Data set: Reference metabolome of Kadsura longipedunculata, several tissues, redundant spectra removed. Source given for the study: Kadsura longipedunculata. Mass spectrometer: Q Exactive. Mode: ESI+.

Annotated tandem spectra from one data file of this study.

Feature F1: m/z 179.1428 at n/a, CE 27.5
53.0392 <43>(C4H5+ (loss of C8H14O)) 55.0186 <58>(C3H3O+ (loss of C9H16)) 55.0550 <205>(C4H7+ (loss of C8H12O)) 57.0343 <59>(C3H5O+ (loss of C9H14))
57.0707 <69>(C4H9+ (loss of C8H10O)) 67.0549 <914>(C5H7+ (loss of C7H12O)) 69.0341 <74>(C4H5O+ (loss of C8H14)) 69.0706 <140>(C5H9+ (loss of C7H10O))
71.0498 <71>(C4H7O+ (loss of C8H12)) 79.0548 <241>(C6H7+ (loss of C6H12O)) 81.0342 <51>(C5H5O+ (loss of C7H14)) 81.0704 <643>(C6H9+ (loss of C6H10O))
91.0546 <230>(C7H7+ (loss of C5H12O)) 93.0703 <341>(C7H9+ (loss of C5H10O)) 95.0495 <254>(C6H7O+ (loss of C6H12)) 95.0859 <999>(C7H11+ (loss of C5H8O))
105.0702 <257>(C8H9+ (loss of C4H10O)) 107.0858 <135>(C8H11+ (loss of C4H8O)) 109.0650 <129>(C7H9O+ (loss of C5H10)) 109.1014 <491>(C8H13+ (loss of C4H6O))
119.0493 <64> 119.0857 <211>(C9H11+ (loss of C3H8O)) 121.1012 <76>(C9H13+ (loss of C3H6O)) 123.0442 <91>
123.0805 <194>(C8H11O+ (loss of C4H8)) 133.0283 <58> 133.0647 <52> 133.1012 <127>(C10H13+ (loss of C2H6O))
135.1167 <79>(C10H15+ (loss of C2H4O)) 137.0960 <206>(C9H13O+ (loss of C3H6)) 147.0438 <83> 151.1478 <101>(C11H19+ (loss of CO))
161.0598 <53> 161.0961 <42> 161.1325 <112>(C12H17+ (loss of H2O)) 179.1428 <523>(C12H19O+ (precursor))
Assignment: Composition C12H19O+; not identified further.

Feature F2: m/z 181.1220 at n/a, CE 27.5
57.0707 <246>(C4H9+ (loss of C7H8O2)) 79.0548 <96>(C6H7+ (loss of C5H10O2)) 81.0342 <78>(C5H5O+ (loss of C6H12O)) 81.0703 <41>(C6H9+ (loss of C5H8O2))
83.0497 <523>(C5H7O+ (loss of C6H10O)) 91.0547 <47>(C7H7+ (loss of C4H10O2)) 93.0703 <95>(C7H9+ (loss of C4H8O2)) 95.0497 <160>(C6H7O+ (loss of C5H10O))
97.0652 <245>(C6H9O+ (loss of C5H8O)) 105.0702 <60>(C8H9+ (loss of C3H8O2)) 107.0493 <46>(C7H7O+ (loss of C4H10O)) 107.0859 <108>(C8H11+ (loss of C3H6O2))
121.0649 <61>(C8H9O+ (loss of C3H8O)) 121.1012 <142>(C9H13+ (loss of C2H4O2)) 125.0598 <623>(C7H9O2+ (loss of C4H8)) 134.9968 <46>
135.1168 <76>(C10H15+ (loss of CH2O2)) 145.1010 <112>(C11H13+ (loss of 2 H2O)) 163.1116 <999>(C11H15O+ (loss of H2O)) 181.1221 <305>(C11H17O2+ (precursor))
Assignment: C11H17O2+; most likely C11H16O2 as [M+H]+. No structure assigned.

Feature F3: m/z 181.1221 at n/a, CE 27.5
55.0550 <75>(C4H7+ (loss of C7H10O2)) 67.0549 <95>(C5H7+ (loss of C6H10O2)) 69.0342 <137>(C4H5O+ (loss of C7H12O)) 69.0706 <79>(C5H9+ (loss of C6H8O2))
71.0499 <76>(C4H7O+ (loss of C7H10O)) 79.0548 <318>(C6H7+ (loss of C5H10O2)) 81.0705 <76>(C6H9+ (loss of C5H8O2)) 83.0497 <131>(C5H7O+ (loss of C6H10O))
83.0861 <110>(C6H11+ (loss of C5H6O2)) 91.0547 <87>(C7H7+ (loss of C4H10O2)) 93.0703 <254>(C7H9+ (loss of C4H8O2)) 95.0497 <93>(C6H7O+ (loss of C5H10O))
95.0860 <134>(C7H11+ (loss of C4H6O2)) 97.0287 <79>(C5H5O2+ (loss of C6H12)) 97.0652 <345>(C6H9O+ (loss of C5H8O)) 98.9757 <142>
105.0702 <112>(C8H9+ (loss of C3H8O2)) 107.0494 <71>(C7H7O+ (loss of C4H10O)) 107.0858 <190>(C8H11+ (loss of C3H6O2)) 109.1014 <55>(C8H13+ (loss of C3H4O2))
111.0443 <70>(C6H7O2+ (loss of C5H10)) 111.0807 <58>(C7H11O+ (loss of C4H6O)) 116.9860 <149> 119.0856 <60>(C9H11+ (loss of C2H6O2))
121.0649 <49>(C8H9O+ (loss of C3H8O)) 121.1013 <767>(C9H13+ (loss of C2H4O2)) 123.0806 <999>(C8H11O+ (loss of C3H6O)) 125.0598 <84>(C7H9O2+ (loss of C4H8))
134.9965 <99> 135.0440 <44> 135.1167 <154>(C10H15+ (loss of CH2O2)) 137.0959 <82>(C9H13O+ (loss of C2H4O))
145.1011 <110>(C11H13+ (loss of 2 H2O)) 163.0388 <113> 163.1116 <137>(C11H15O+ (loss of H2O)) 181.1221 <169>(C11H17O2+ (precursor))
Assignment: Composition C11H17O2+; not identified further.

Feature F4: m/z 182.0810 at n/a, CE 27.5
91.0547 <337>(C7H7+ (loss of C2H5NO3)) 95.0495 <67>(C6H7O+ (loss of C3H5NO2)) 119.0493 <348>(C8H7O+ (loss of CH5NO2)) 123.0442 <137>(C7H7O2+ (loss of C2H5NO))
136.0476 <40> 136.0756 <999>(C8H10NO+ (loss of CH2O2)) 147.0439 <57>(C9H7O2+ (loss of H2O + NH3)) 164.0425 <96>
165.0547 <65>(C9H9O3+ (loss of NH3)) 182.0806 <78>(C9H12NO3+ (precursor))
Assignment: [M+H]+ of Tyrosine (C9H11NO3); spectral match. NC(Cc1ccc(O)cc1)C(=O)O Ambiguous: 3-Hydroxyphenylalanine (NC(Cc1cccc(O)c1)C(=O)O) fits too.

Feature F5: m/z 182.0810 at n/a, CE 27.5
55.0186 <60>(C3H3O+ (loss of C6H9NO2)) 56.9656 <140> 57.0343 <132>(C3H5O+ (loss of C6H7NO2)) 61.0291 <72>(C2H5O2+ (loss of C7H7NO))
67.0549 <48>(C5H7+ (loss of C4H5NO3)) 69.0343 <111>(C4H5O+ (loss of C5H7NO2)) 73.0291 <212>(C3H5O2+ (loss of C6H7NO)) 79.0549 <50>(C6H7+ (loss of C3H5NO3))
81.0341 <55>(C5H5O+ (loss of C4H7NO2)) 85.0290 <176>(C4H5O2+ (loss of C5H7NO)) 91.0547 <273>(C7H7+ (loss of C2H5NO3)) 93.0703 <53>(C7H9+ (loss of C2H3NO3))
95.0495 <126>(C6H7O+ (loss of C3H5NO2)) 97.0287 <139>(C5H5O2+ (loss of C4H7NO)) 98.9757 <109> 101.0088 <85>
108.0811 <136>(C7H10N+ (loss of C2H2O3)) 110.0604 <69>(C6H8NO+ (loss of C3H4O2)) 116.9861 <84> 119.0189 <235>
119.0492 <250>(C8H7O+ (loss of CH5NO2)) 122.0602 <93>(C7H8NO+ (loss of C2H4O2)) 123.0441 <282>(C7H7O2+ (loss of C2H5NO)) 131.0188 <188>
136.0756 <999>(C8H10NO+ (loss of CH2O2)) 143.0189 <134> 145.0342 <84> 147.0437 <140>(C9H7O2+ (loss of H2O + NH3))
155.0184 <96> 157.0349 <62> 161.0294 <168> 164.0431 <85>
164.0704 <482>(C9H10NO2+ (loss of H2O)) 165.0546 <166>(C9H9O3+ (loss of NH3)) 173.0294 <202> 182.0809 <246>(C9H12NO3+ (precursor))
Assignment: C9H12NO3+; most likely C9H11NO3 as [M+H]+. No structure assigned.
Structure candidates for C9H11NO3 [M+H]+, most likely first: 2-amino-3-(6-oxocyclohexa-1,3-dien-1-yl)propanoic acid, NC(CC1=CC=CCC1=O)C(=O)O 7%; 2-amino-3-(3-oxocyclohexa-1,5-dien-1-yl)propanoic acid, NC(CC1=CC(=O)CC=C1)C(=O)O 6%; none of these 87%

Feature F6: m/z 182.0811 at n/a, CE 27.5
55.0187 <47>(C3H3O+ (loss of C6H9NO2)) 56.9656 <129> 57.0343 <113>(C3H5O+ (loss of C6H7NO2)) 61.0293 <43>(C2H5O2+ (loss of C7H7NO))
67.0550 <78>(C5H7+ (loss of C4H5NO3)) 69.0341 <88>(C4H5O+ (loss of C5H7NO2)) 73.0291 <143>(C3H5O2+ (loss of C6H7NO)) 79.0548 <101>(C6H7+ (loss of C3H5NO3))
85.0290 <95>(C4H5O2+ (loss of C5H7NO)) 91.0547 <288>(C7H7+ (loss of C2H5NO3)) 93.0704 <62>(C7H9+ (loss of C2H3NO3)) 95.0496 <161>(C6H7O+ (loss of C3H5NO2))
97.0288 <90>(C5H5O2+ (loss of C4H7NO)) 98.9757 <133> 108.0811 <176>(C7H10N+ (loss of C2H2O3)) 110.0603 <97>(C6H8NO+ (loss of C3H4O2))
116.9860 <71> 118.0652 <58>(C8H8N+ (loss of CH2O2 + H2O)) 119.0188 <158> 119.0493 <232>(C8H7O+ (loss of CH5NO2))
120.0810 <48>(C8H10N+ (loss of CH2O3)) 121.0650 <53>(C8H9O+ (loss of CH3NO2)) 122.0601 <83>(C7H8NO+ (loss of C2H4O2)) 123.0442 <239>(C7H7O2+ (loss of C2H5NO))
131.0189 <113> 136.0756 <999>(C8H10NO+ (loss of CH2O2)) 143.0189 <74> 145.0343 <58>
147.0439 <157>(C9H7O2+ (loss of H2O + NH3)) 155.0192 <73> 161.0295 <103> 164.0430 <45>
164.0705 <578>(C9H10NO2+ (loss of H2O)) 165.0546 <165>(C9H9O3+ (loss of NH3)) 173.0293 <133> 182.0810 <247>(C9H12NO3+ (precursor))
Assignment: Composition C9H12NO3+; not identified further.
Structure candidates, most likely first: 2-amino-3-(4-oxocyclohexa-2,5-dien-1-yl)propanoic acid, NC(CC1C=CC(=O)C=C1)C(=O)O as [M+H]+ 6%; NC(CC1C=CC(O)(O)C=C1)C(=O)O as [M+H-H2O]+ 5%; none of these 89%

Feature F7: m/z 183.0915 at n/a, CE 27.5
59.0612 <42> 67.0550 <45>(C5H7+ (loss of C7H4N2)) 95.0495 <173> 98.9845 <73>
105.0339 <127> 123.0443 <110> 129.0699 <137>(C10H9+ (loss of C2H2N2)) 137.0595 <51>
140.0463 <41> 143.0729 <999>(C10H9N+•) 147.0437 <40> 154.0648 <60>(C11H8N+ (loss of CH3N))
156.0807 <601>(C11H10N+ (loss of HCN)) 183.0915 <839>(C12H11N2+ (precursor))
Assignment: C12H11N2+; most likely C12H10N2 as [M+H]+. No structure assigned.

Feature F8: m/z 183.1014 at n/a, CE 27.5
67.0549 <71>(C5H7+ (loss of C5H8O3)) 79.0548 <91>(C6H7+ (loss of C4H8O3)) 81.0705 <72>(C6H9+ (loss of C4H6O3)) 95.0496 <93>(C6H7O+ (loss of C4H8O2))
98.9846 <44> 105.0338 <69>(C7H5O+ (loss of C3H10O2)) 105.0702 <323>(C8H9+ (loss of C2H6O3)) 109.1014 <101>(C8H13+ (loss of C2H2O3))
122.0363 <84> 123.0443 <42>(C7H7O2+ (loss of C3H8O)) 125.0598 <75>(C7H9O2+ (loss of C3H6O)) 133.0647 <274>(C9H9O+ (loss of CH6O2))
137.0596 <999>(C8H9O2+ (loss of C2H6O)) 137.0954 <49>(C9H13O+ (loss of CH2O2)) 165.0909 <105>(C10H13O2+ (loss of H2O)) 183.1041 <40>
Assignment: C10H15O3+; most likely C10H14O3 as [M+H]+. No structure assigned.

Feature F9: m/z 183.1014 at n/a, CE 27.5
53.0394 <67>(C4H5+ (loss of C6H10O3)) 55.0187 <185>(C3H3O+ (loss of C7H12O2)) 55.0551 <59>(C4H7+ (loss of C6H8O3)) 59.0611 <68>
67.0550 <443>(C5H7+ (loss of C5H8O3)) 69.0340 <78>(C4H5O+ (loss of C6H10O2)) 71.0499 <83>(C4H7O+ (loss of C6H8O2)) 79.0549 <298>(C6H7+ (loss of C4H8O3))
81.0705 <436>(C6H9+ (loss of C4H6O3)) 91.0547 <115>(C7H7+ (loss of C3H8O3)) 93.0704 <122>(C7H9+ (loss of C3H6O3)) 95.0496 <345>(C6H7O+ (loss of C4H8O2))
95.0860 <149>(C7H11+ (loss of C3H4O3)) 97.0651 <144>(C6H9O+ (loss of C4H6O2)) 98.9846 <164> 99.0444 <86>(C5H7O2+ (loss of C5H8O))
105.0338 <251>(C7H5O+ (loss of C3H10O2)) 105.0702 <348>(C8H9+ (loss of C2H6O3)) 109.0651 <119>(C7H9O+ (loss of C3H6O2)) 109.1014 <730>(C8H13+ (loss of C2H2O3))
111.0443 <60>(C6H7O2+ (loss of C4H8O)) 113.0598 <125>(C6H9O2+ (loss of C4H6O)) 119.0855 <114>(C9H11+ (loss of CH2O2 + H2O)) 121.1015 <64>(C9H13+ (loss of CH2O3))
122.0363 <106>(C7H6O2+•) 123.0442 <194>(C7H7O2+ (loss of C3H8O)) 123.0808 <124>(C8H11O+ (loss of C2H4O2)) 125.0598 <480>(C7H9O2+ (loss of C3H6O))
133.0648 <235>(C9H9O+ (loss of CH6O2)) 137.0596 <999>(C8H9O2+ (loss of C2H6O)) 137.0960 <293>(C9H13O+ (loss of CH2O2)) 143.0711 <163>(C7H11O3+ (loss of C3H4))
147.0805 <91>(C10H11O+ (loss of 2 H2O)) 165.0910 <439>(C10H13O2+ (loss of H2O)) 168.0934 <61> 183.1030 <280>(C10H15O3+ (precursor))
Assignment: C10H15O3+; most likely C10H14O3 as [M+H]+. No structure assigned.

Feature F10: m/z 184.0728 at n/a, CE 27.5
60.0816 <205>(C3H10N+ protonated trimethylamine) 71.0736 <139> 86.0969 <999>(C5H12N+ (loss of H3PO4)) 98.9845 <204>(H4O4P+ (loss of C5H11N))
101.9502 <108> 104.1073 <51>(C5H14NO+ choline) 119.9605 <74> 124.9999 <825>(C2H6O4P+ (loss of C3H9N))
137.9708 <88> 184.0731 <943>(C5H15NO4P+ (precursor))
Assignment: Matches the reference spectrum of Phosphocholine. Formula C5H15NO4P, ion [M]+, structure C[N+](C)(C)CCOP(=O)(O)O.

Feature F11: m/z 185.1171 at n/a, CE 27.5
53.0393 <42>(C4H5+ (loss of C6H12O3)) 55.0187 <111>(C3H3O+ (loss of C7H14O2)) 55.0550 <485>(C4H7+ (loss of C6H10O3)) 57.0342 <59>(C3H5O+ (loss of C7H12O2))
57.0707 <76>(C4H9+ (loss of C6H8O3)) 67.0549 <162>(C5H7+ (loss of C5H10O3)) 69.0343 <70>(C4H5O+ (loss of C6H12O2)) 69.0707 <84>(C5H9+ (loss of C5H8O3))
71.0500 <50>(C4H7O+ (loss of C6H10O2)) 79.0548 <975>(C6H7+ (loss of C4H10O3)) 81.0705 <999>(C6H9+ (loss of C4H8O3)) 83.0497 <273>(C5H7O+ (loss of C5H10O2))
83.0860 <43>(C6H11+ (loss of C4H6O3)) 85.0654 <50>(C5H9O+ (loss of C5H8O2)) 91.0547 <136>(C7H7+ (loss of C3H10O3)) 93.0704 <238>(C7H9+ (loss of C3H8O3))
95.0857 <59>(C7H11+ (loss of C3H6O3)) 97.1016 <348>(C7H13+ (loss of C3H4O3)) 105.0702 <104>(C8H9+ (loss of C2H8O3)) 107.0858 <912>(C8H11+ (loss of C2H6O3))
109.0651 <101>(C7H9O+ (loss of C3H8O2)) 111.0441 <57>(C6H7O2+ (loss of C4H10O)) 121.1014 <163>(C9H13+ (loss of CH2O2 + H2O)) 125.0599 <51>(C7H9O2+ (loss of C3H8O))
125.0962 <671>(C8H13O+ (loss of C2H4O2)) 149.0959 <56>(C10H13O+ (loss of 2 H2O)) 167.1067 <49>(C10H15O2+ (loss of H2O))
Assignment: Composition C10H17O3+; not identified further.

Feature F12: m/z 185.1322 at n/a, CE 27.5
105.0701 <46>(C8H9+ (loss of C6H8)) 115.0544 <39>(C9H7+ (loss of C5H10)) 128.0621 <203>(C10H8+•) 129.0700 <177>(C10H9+ (loss of C4H8))
141.0698 <138>(C11H9+ (loss of C3H8)) 142.0777 <430>(C11H10+•) 143.0855 <448>(C11H11+ (loss of C3H6)) 155.0854 <275>(C12H11+ (loss of C2H6))
156.0934 <177>(C12H12+•) 157.0653 <28> 157.1012 <500>(C12H13+ (loss of C2H4)) 169.1015 <30>(C13H13+ (loss of CH4))
170.0725 <71> 170.1089 <603>(C13H14+•) 185.1324 <999>(C14H17+ (precursor))
Assignment: Composition C14H17+; not identified further.
Structure candidates, most likely first: Chamazulene, CCc1ccc(C)c2ccc(C)c-2c1 as [M+H]+ 30%; CC1=CC2=C(C)C3(CC3)C(C)C(O)C2=C1 as [M+H-H2O]+ 4%; none of these 66%

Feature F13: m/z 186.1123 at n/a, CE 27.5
56.9656 <217> 58.0659 <88>(C3H8N+ (loss of C6H8O3)) 59.0500 <59>(C3H7O+ (loss of C6H9NO2)) 65.0393 <87>(C5H5+ (loss of C4H11NO3))
67.0549 <179>(C5H7+ (loss of C4H9NO3)) 68.0501 <56>(C4H6N+ (loss of C5H10O3)) 69.0342 <85>(C4H5O+ (loss of C5H11NO2)) 79.0549 <73>(C6H7+ (loss of C3H9NO3))
81.0341 <47>(C5H5O+ (loss of C4H11NO2)) 82.0657 <511>(C5H8N+ (loss of C4H8O3)) 83.0497 <78>(C5H7O+ (loss of C4H9NO2)) 84.0449 <54>(C4H6NO+ (loss of C5H10O2))
85.0288 <86>(C4H5O2+ (loss of C5H11NO)) 86.0607 <47>(C4H8NO+ (loss of C5H8O2)) 93.0339 <71>(C6H5O+ (loss of C3H11NO2)) 94.0655 <72>(C6H8N+ (loss of C3H8O3))
95.0495 <96>(C6H7O+ (loss of C3H9NO2)) 98.9756 <52> 105.0704 <47>(C8H9+ (loss of CH7NO3)) 110.0603 <907>(C6H8NO+ (loss of C3H8O2))
111.0442 <71>(C6H7O2+ (loss of C3H9NO)) 114.0551 <63>(C5H8NO2+ (loss of C4H8O)) 119.0190 <114> 121.0166 <194>
122.0602 <58>(C7H8NO+ (loss of C2H8O2)) 122.0966 <101>(C8H12N+ (loss of CH2O2 + H2O)) 126.0550 <85>(C6H8NO2+ (loss of C3H8O)) 128.0707 <92>(C6H10NO2+ (loss of C3H6O))
138.0549 <53>(C7H8NO2+ (loss of C2H8O)) 139.0267 <88> 140.0705 <84>(C7H10NO2+ (loss of C2H6O)) 140.1069 <144>(C8H14NO+ (loss of CH2O2))
150.0912 <125>(C9H12NO+ (loss of 2 H2O)) 168.0648 <51> 168.1017 <431>(C9H14NO2+ (loss of H2O)) 186.1123 <999>(C9H16NO3+ (precursor))
Assignment: Composition C9H16NO3+; not identified further.

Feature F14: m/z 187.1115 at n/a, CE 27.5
91.0547 <24>(C7H7+ (loss of C6H8O)) 105.0702 <54>(C8H9+ (loss of C5H6O)) 115.0544 <19>(C9H7+ (loss of C4H8O)) 117.0700 <40>(C9H9+ (loss of C4H6O))
119.0857 <118>(C9H11+ (loss of C4H4O)) 128.0620 <22> 129.0699 <120>(C10H9+ (loss of C3H6O)) 130.0778 <15>
131.0855 <86>(C10H11+ (loss of C3H4O)) 143.0855 <18>(C11H11+ (loss of C2H4O)) 144.0933 <191>(C11H12+•) 145.1016 <14>(C11H13+ (loss of C2H2O))
157.0649 <16>(C11H9O+ (loss of C2H6)) 157.1012 <20>(C12H13+ (loss of CH2O)) 159.0809 <18>(C11H11O+ (loss of C2H4)) 159.1167 <278>(C12H15+ (loss of CO))
169.1011 <20>(C13H13+ (loss of H2O)) 172.0881 <103>(C12H12O+•) 187.1116 <999>(C13H15O+ (precursor))
Assignment: Composition C13H15O+; not identified further.

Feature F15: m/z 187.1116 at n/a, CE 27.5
91.0546 <25>(C7H7+ (loss of C6H8O)) 105.0702 <59>(C8H9+ (loss of C5H6O)) 115.0542 <14>(C9H7+ (loss of C4H8O)) 117.0700 <40>(C9H9+ (loss of C4H6O))
119.0856 <106>(C9H11+ (loss of C4H4O)) 128.0619 <19> 129.0699 <117>(C10H9+ (loss of C3H6O)) 130.0780 <16>
131.0855 <84>(C10H11+ (loss of C3H4O)) 143.0854 <20>(C11H11+ (loss of C2H4O)) 144.0932 <187>(C11H12+•) 145.1015 <15>(C11H13+ (loss of C2H2O))
157.0648 <13>(C11H9O+ (loss of C2H6)) 157.1010 <17>(C12H13+ (loss of CH2O)) 159.0808 <20>(C11H11O+ (loss of C2H4)) 159.1167 <279>(C12H15+ (loss of CO))
169.1010 <22>(C13H13+ (loss of H2O)) 172.0880 <118>(C12H12O+•) 187.1115 <999>(C13H15O+ (precursor))
Assignment: Composition C13H15O+; not identified further.

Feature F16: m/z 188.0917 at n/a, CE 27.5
55.0550 <153>(C4H7+ (loss of C4H7NO4)) 56.0503 <121>(C3H6N+ (loss of C5H8O4)) 56.9656 <847> 57.0342 <106>(C3H5O+ (loss of C5H9NO3))
60.0452 <375>(C2H6NO+ (loss of C6H8O3)) 61.0292 <109>(C2H5O2+ (loss of C6H9NO2)) 67.0549 <243>(C5H7+ (loss of C3H7NO4)) 69.0341 <145>(C4H5O+ (loss of C4H9NO3))
72.0452 <129>(C3H6NO+ (loss of C5H8O3)) 73.0291 <133>(C3H5O2+ (loss of C5H9NO2)) 81.0341 <114>(C5H5O+ (loss of C3H9NO3)) 82.0657 <168>(C5H8N+ (loss of C3H6O4))
83.0497 <364>(C5H7O+ (loss of C3H7NO3)) 84.0449 <999>(C4H6NO+ (loss of C4H8O3)) 84.0814 <123>(C5H10N+ (loss of C3H4O4)) 85.0289 <320>(C4H5O2+ (loss of C4H9NO2))
87.0446 <139>(C4H7O2+ (loss of C4H7NO2)) 96.0810 <87>(C6H10N+ (loss of C2H4O4)) 97.0288 <128>(C5H5O2+ (loss of C3H9NO2)) 98.9757 <279>
100.0761 <174>(C5H10NO+ (loss of C3H4O3)) 101.0235 <81>(C4H5O3+ (loss of C4H9NO)) 101.0601 <90>(C5H9O2+ (loss of C3H5NO2)) 110.0604 <187>(C6H8NO+ (loss of C2H6O3))
111.0442 <126>(C6H7O2+ (loss of C2H7NO2)) 116.9862 <284> 119.0184 <174> 128.0706 <270>(C6H10NO2+ (loss of C2H4O2))
134.9964 <328> 135.0440 <89>(C8H7O2+ (loss of 2 H2O + NH3)) 142.0861 <336>(C7H12NO2+ (loss of CH2O2)) 146.0809 <255>(C6H12NO3+ (loss of C2H2O))
163.0389 <208> 165.0068 <86> 170.0813 <162>(C8H12NO3+ (loss of H2O)) 188.0916 <344>(C8H14NO4+ (precursor))
Assignment: Composition C8H14NO4+; not identified further.

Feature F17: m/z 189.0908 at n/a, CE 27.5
55.0187 <74>(C3H3O+ (loss of C9H10O)) 67.0549 <60>(C5H7+ (loss of C7H6O2)) 69.0342 <146>(C4H5O+ (loss of C8H8O)) 79.0548 <108>(C6H7+ (loss of C6H6O2))
81.0707 <60>(C6H9+ (loss of C6H4O2)) 91.0547 <391>(C7H7+ (loss of C5H6O2)) 93.0702 <75>(C7H9+ (loss of C5H4O2)) 95.0494 <72>(C6H7O+ (loss of C6H6O))
95.0859 <56> 103.0545 <47>(C8H7+ (loss of C4H6O2)) 105.0702 <999>(C8H9+ (loss of C4H4O2)) 107.0492 <112>(C7H7O+ (loss of C5H6O))
107.0856 <40>(C8H11+ (loss of C4H2O2)) 115.0543 <98>(C9H7+ (loss of C3H6O2)) 117.0700 <118>(C9H9+ (loss of C3H4O2)) 119.0493 <262>(C8H7O+ (loss of C4H6O))
119.0856 <238>(C9H11+ (loss of C3H2O2)) 121.0649 <112>(C8H9O+ (loss of C4H4O)) 128.0621 <545>(C10H8+•) 129.0700 <175>(C10H9+ (loss of C2H4O2))
130.0778 <103>(C10H10+•) 131.0856 <86>(C10H11+ (loss of C2H2O2)) 133.0648 <148>(C9H9O+ (loss of C3H4O)) 133.1011 <546>(C10H13+ (loss of C2O2))
143.0854 <748>(C11H11+ (loss of CH2O2)) 144.0935 <127>(C11H12+•) 145.0647 <84>(C10H9O+ (loss of C2H4O)) 145.1011 <228>(C11H13+ (loss of CO2))
146.0724 <139>(C10H10O+•) 147.0804 <100>(C10H11O+ (loss of C2H2O)) 147.1168 <83> 161.0602 <61>(C10H9O2+ (loss of C2H4))
161.0960 <986>(C11H13O+ (loss of CO)) 171.0802 <216>(C12H11O+ (loss of H2O)) 174.0675 <306>(C11H10O2+•) 189.0909 <886>(C12H13O2+ (precursor))
Assignment: Composition C12H13O2+; not identified further.

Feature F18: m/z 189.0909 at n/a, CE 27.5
91.0548 <255>(C7H7+ (loss of C5H6O2)) 103.0544 <42>(C8H7+ (loss of C4H6O2)) 105.0702 <232>(C8H9+ (loss of C4H4O2)) 107.0495 <58>(C7H7O+ (loss of C5H6O))
115.0546 <52>(C9H7+ (loss of C3H6O2)) 117.0702 <57>(C9H9+ (loss of C3H4O2)) 119.0492 <62>(C8H7O+ (loss of C4H6O)) 119.0857 <127>(C9H11+ (loss of C3H2O2))
121.0650 <118>(C8H9O+ (loss of C4H4O)) 128.0621 <163>(C10H8+•) 129.0700 <279>(C10H9+ (loss of C2H4O2)) 131.0491 <166>(C9H7O+ (loss of C3H6O))
131.0857 <118>(C10H11+ (loss of C2H2O2)) 133.0647 <60>(C9H9O+ (loss of C3H4O)) 133.1011 <104>(C10H13+ (loss of C2O2)) 143.0853 <68>(C11H11+ (loss of CH2O2))
145.0645 <76>(C10H9O+ (loss of C2H4O)) 146.0726 <232>(C10H10O+•) 147.0804 <96>(C10H11O+ (loss of C2H2O)) 147.1169 <45>
148.0518 <130>(C9H8O2+•) 156.0934 <58> 157.0648 <76>(C11H9O+ (loss of CH4O)) 159.0803 <69>(C11H11O+ (loss of CH2O))
161.0597 <808>(C10H9O2+ (loss of C2H4)) 161.0960 <897>(C11H13O+ (loss of CO)) 161.1319 <57> 171.0805 <36>(C12H11O+ (loss of H2O))
171.1168 <63> 174.0676 <144>(C11H10O2+•) 174.1037 <69> 189.0909 <999>(C12H13O2+ (precursor))
Assignment: Composition C12H13O2+; not identified further.
